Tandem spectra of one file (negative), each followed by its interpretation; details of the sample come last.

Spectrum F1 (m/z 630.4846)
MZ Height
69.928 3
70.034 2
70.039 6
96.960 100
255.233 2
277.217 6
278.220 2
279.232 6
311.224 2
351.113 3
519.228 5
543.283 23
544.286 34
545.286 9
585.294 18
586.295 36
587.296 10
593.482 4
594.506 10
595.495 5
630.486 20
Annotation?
No confident match or formula. tR 5.5 min. Collision energy 30.

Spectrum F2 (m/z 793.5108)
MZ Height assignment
94.981 2 CH3O3S-
96.960 1 HO4S-
125.024 1 C6H5O3-
134.975 1 C3H3O4S-
136.991 1 C3H5O4S-
148.991 1 C4H5O4S-
152.985 1 C3H5O5S-
164.986 3 C4H5O5S-
178.884 2
196.894 2
206.996 1 C6H7O6S-
225.007 12 C6H9O7S-
255.232 1 C16H31O2-
279.232 1 C18H31O2-
537.271 6 C25H45O10S-
538.274 1
793.510 100 C41H77O12S- (precursor)
Annotation?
Lipid: SQDG 32:0 (C41H78O12S, [M-H]-). Only the total of carbons and double bonds is known. tR 5.5 min. Collision energy 30.

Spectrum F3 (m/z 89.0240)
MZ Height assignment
41.003 2 C2HO- loss of CH4O2
43.019 19 C2H3O- loss of CH2O2
60.993 2 CHO3- loss of C2H4
71.014 1 C3H3O2- loss of H2O
87.008 1
89.024 100 C3H5O3- (precursor)
Annotation?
Composition C3H5O3-; not identified further. Estimated probability 1.00. tR 5.5 min. Collision energy 30.

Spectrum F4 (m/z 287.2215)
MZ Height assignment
56.998 3 C2HO2-
72.993 4 C2HO3-
75.008 33 C2H3O3-
211.206 1
240.241 2
241.216 5 C15H29O2- loss of CH2O2
287.221 100 C16H31O4- (precursor)
Best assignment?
Composition C16H31O4-; not identified further. Possibly formed in the source. Estimated probability 1.00. tR 5.5 min. Collision energy 30.

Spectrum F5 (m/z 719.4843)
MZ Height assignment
78.959 3
79.944 2
85.029 14 C4H5O2-
87.008 3
95.014 3
96.960 3
113.024 57 C5H5O3-
114.027 2
131.034 5 C5H7O4-
152.995 21 C3H6O5P-
171.006 3
175.024 11 C6H7O6-
227.032 9 C6H12O7P-
235.045 5
253.216 19 C16H29O2-
255.232 100 C16H31O2-
256.235 9
293.178 4
325.183 5
391.225 2
439.320 20
440.324 4
483.271 92 C22H44O9P-
484.274 12
615.352 6
680.615 4
682.609 3
719.485 44 C38H72O10P- (precursor)
What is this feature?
Level 3: PG 16:0_16:1 | C38H73O10P | [M-H]-. tR 5.5 min. Collision energy 30.

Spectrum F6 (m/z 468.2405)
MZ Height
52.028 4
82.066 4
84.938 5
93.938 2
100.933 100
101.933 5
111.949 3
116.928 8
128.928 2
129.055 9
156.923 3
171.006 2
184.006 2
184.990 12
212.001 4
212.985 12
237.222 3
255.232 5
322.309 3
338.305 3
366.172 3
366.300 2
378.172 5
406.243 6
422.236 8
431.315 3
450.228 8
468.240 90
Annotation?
Unassigned. tR 5.5 min. Collision energy 30.

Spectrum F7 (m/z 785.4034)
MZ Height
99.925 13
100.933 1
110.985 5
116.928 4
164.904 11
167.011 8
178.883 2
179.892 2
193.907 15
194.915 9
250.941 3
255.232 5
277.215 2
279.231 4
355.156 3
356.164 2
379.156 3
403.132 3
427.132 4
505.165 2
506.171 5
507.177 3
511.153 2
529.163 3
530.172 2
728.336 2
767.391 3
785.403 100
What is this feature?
Unknown. tR 5.5 min. Collision energy 30.

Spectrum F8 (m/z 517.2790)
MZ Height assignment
108.021 2
166.027 7
179.034 100 C9H7O4-
180.038 6
193.051 2
221.081 11 C12H13O4-
222.089 15 C12H14O4-•
223.095 2
273.149 3
275.165 3
291.160 3
292.166 3
295.190 5 C17H27O4-
335.149 18 C18H23O6- loss of C11H18O2
336.156 11 C18H24O6-•
337.162 3
455.278 5 C28H39O5- loss of CH2O3
473.289 2
499.268 16 C29H39O7- loss of H2O
500.272 3
517.279 98 C29H41O8- (precursor)
Identity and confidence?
Likely formula C29H42O8 ([M-H]-, ion C29H41O8-). Estimated probability 0.93. tR 5.5 min. Collision energy 30.

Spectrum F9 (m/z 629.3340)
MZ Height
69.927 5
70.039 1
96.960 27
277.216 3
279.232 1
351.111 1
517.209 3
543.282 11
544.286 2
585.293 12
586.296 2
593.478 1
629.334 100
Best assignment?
Not annotated. tR 5.5 min. Collision energy 30.

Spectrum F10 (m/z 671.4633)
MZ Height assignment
78.959 25 O3P-
96.960 12
96.969 4 H2O4P-
152.995 49 C3H6O5P-
255.232 100 C16H31O2-
256.235 13
277.216 2
278.219 3
279.232 36 C18H31O2-
280.235 3
391.224 35 C19H36O6P-
392.228 6
409.234 14 C19H38O7P-
410.238 2
415.224 7 C21H36O6P-
435.250 3
671.464 32 C37H68O8P- (precursor)
What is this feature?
phosphatidic acid; PA 16:0_18:2; C37H69O8P; [M-H]-. Chain lengths come from the fragments; sn-positions and double-bond positions are open. tR 5.5 min. Collision energy 30.

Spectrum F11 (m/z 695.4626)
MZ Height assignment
78.959 20 O3P-
96.969 3
152.995 39 C3H6O5P-
277.216 9 C18H29O2-
278.220 4
279.232 100 C18H31O2-
280.235 13
281.247 5 C18H33O2-
325.183 10
326.186 3
415.224 30 C21H36O6P-
416.227 4
433.234 10 C21H38O7P-
695.467 24 C39H68O8P- (precursor)
What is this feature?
[M-H]- of PA 18:2_18:2, C39H69O8P (rule-based lipid annotation). tR 5.5 min. Collision energy 30.

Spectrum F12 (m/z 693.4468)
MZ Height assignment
78.959 35 O3P-
96.960 9
96.969 5 H2O4P-
116.928 3
152.995 70 C3H6O5P-
277.216 93 C18H29O2-
278.220 12
279.232 100 C18H31O2-
280.235 11
293.177 3
325.182 10
413.208 23 C21H34O6P-
414.210 4
415.224 25 C21H36O6P-
416.228 3
431.218 9 C21H36O7P-
433.234 9 C21H38O7P-
531.400 4
661.361 3
693.452 36 C39H66O8P- (precursor)
Identity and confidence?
Level 3: PA 18:2_18:3 | C39H67O8P | [M-H]-. Double-bond positions are not determined. tR 5.5 min. Collision energy 30.

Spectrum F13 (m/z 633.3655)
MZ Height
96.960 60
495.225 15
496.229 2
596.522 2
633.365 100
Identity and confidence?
No confident match or formula. tR 5.5 min. Collision energy 30.

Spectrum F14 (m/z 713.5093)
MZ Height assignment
110.985 6 CH4O4P-
167.011 4 C4H8O5P-
277.216 5
278.220 4
279.232 100 C18H31O2-
280.235 12
281.247 14 C18H33O2-
282.251 4
283.263 38 C18H35O2-
284.267 5
451.281 4
713.509 16 C40H74O8P- (precursor)
Which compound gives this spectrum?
C40H75O8P, seen as [M-H]-: *OCC(COP(=O)(O)OC)O* with * = 2 chains, 36:2 in total. Only the total of carbons and double bonds is known. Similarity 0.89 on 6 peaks. tR 5.6 min. Collision energy 30.

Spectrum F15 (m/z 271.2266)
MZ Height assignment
225.221 41 C15H29O- loss of CH2O2
226.225 4
253.216 1
271.227 100 C16H31O3- (precursor)
Best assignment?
Composition C16H31O3-; not identified further. Class: Fatty Acyls. Estimated probability 1.00. tR 5.6 min. Collision energy 30.

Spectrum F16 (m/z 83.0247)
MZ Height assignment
41.014 13
68.001 2 C2N2O-•
83.025 100 C3H3N2O- (precursor)
Identity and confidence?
Likely formula C3H4N2O ([M-H]-, ion C3H3N2O-). Estimated probability 0.98. tR 5.6 min. Collision energy 30.
Candidates for C3H4N2O [M-H]-, with the chance of each: N-cyanoacetamide, CC(=O)NC#N (0.43) | something else (0.57)

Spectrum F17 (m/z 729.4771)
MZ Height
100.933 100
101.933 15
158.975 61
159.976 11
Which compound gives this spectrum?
Unknown. tR 5.6 min. Collision energy 30.

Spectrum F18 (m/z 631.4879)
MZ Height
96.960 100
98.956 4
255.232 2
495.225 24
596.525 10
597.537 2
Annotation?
Unknown. tR 5.6 min. Collision energy 30.

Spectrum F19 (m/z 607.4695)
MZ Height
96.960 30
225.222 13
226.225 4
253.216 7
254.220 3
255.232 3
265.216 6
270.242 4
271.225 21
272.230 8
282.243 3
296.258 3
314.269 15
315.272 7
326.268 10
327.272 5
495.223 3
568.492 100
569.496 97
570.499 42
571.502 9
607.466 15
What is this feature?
No annotation. tR 5.6 min. Collision energy 30.

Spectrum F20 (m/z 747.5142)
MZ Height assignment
78.959 3
152.995 12 C3H6O5P-
171.006 4
227.031 3
253.217 2
255.232 100 C16H31O2-
256.235 21
279.232 21 C18H31O2-
280.235 3
281.247 43 C18H33O2-
282.251 14
283.262 12
284.266 2
509.285 3
510.289 4
511.297 10
512.305 3
685.479 6 C38H70O8P- loss of C2H6O2
747.515 33 C40H76O10P- (precursor)
What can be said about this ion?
Lipid: PG 16:0_18:1 (C40H77O10P, [M-H]-). Chain lengths come from the fragments; sn-positions and double-bond positions are open. tR 5.6 min. Collision energy 30.

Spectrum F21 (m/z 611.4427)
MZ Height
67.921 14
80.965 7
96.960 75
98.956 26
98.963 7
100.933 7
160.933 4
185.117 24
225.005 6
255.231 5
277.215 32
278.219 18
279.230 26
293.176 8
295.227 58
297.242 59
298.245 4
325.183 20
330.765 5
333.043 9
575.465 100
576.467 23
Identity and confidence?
Not annotated. tR 5.6 min. Collision energy 30.

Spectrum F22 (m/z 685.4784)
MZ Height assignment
110.985 5 CH4O4P-
116.928 6
167.011 4
255.232 37 C16H31O2-
256.235 3
279.232 100 C18H31O2-
280.235 10
281.247 7 C18H33O2-
423.250 5 C20H40O7P-
449.266 4 C22H42O7P-
685.479 21 C38H70O8P- (precursor)
What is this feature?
Likely formula C38H71O8P ([M-H]-, ion C38H70O8P-). Class: Glycerophospholipids. Estimated probability 1.00. tR 5.6 min. Collision energy 30.
Candidates for C38H71O8P [M-H]-, with the chance of each: CCCCCC=CCC=CCCCCCCCC(=O)OCC(COP(=O)(O)OC)OC(=O)CCCCCCCCCCCCCCC (in silico) (0.13) | CCCCCCC=CCCCCCCCC(=O)OCC(COP(=O)(O)OC)OC(=O)CCCCCCCC=CCCCCCCCC (0.11) | CCCCCCCC=CCCCCCCCC(=O)OCC(COP(=O)(O)OC)OC(=O)CCCCCCCC=CCCCCCCC (0.04) | something else (0.72)

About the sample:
Sample origin: Medicago sativa (alfalfa silage)
Acquired on: Thermo Orbitrap Exploris 120
Preparation in this study: Freeze-dried silage extracted with methanol:acetonitrile:water (2:2:1) with internal standards, sonicated. Kinetex C18 UPLC, Orbitrap Exploris 120, positive and negative ESI, data-dependent MS/MS.
Method: negative mode
Treatment: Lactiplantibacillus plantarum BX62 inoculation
Material: alfalfa silage
Run details: factor: BX62 inoculation; chromatography: Reversed phase; Phenomenex Kinetex HILIC (50 x 2.1 mm, 2.6 μm)
Data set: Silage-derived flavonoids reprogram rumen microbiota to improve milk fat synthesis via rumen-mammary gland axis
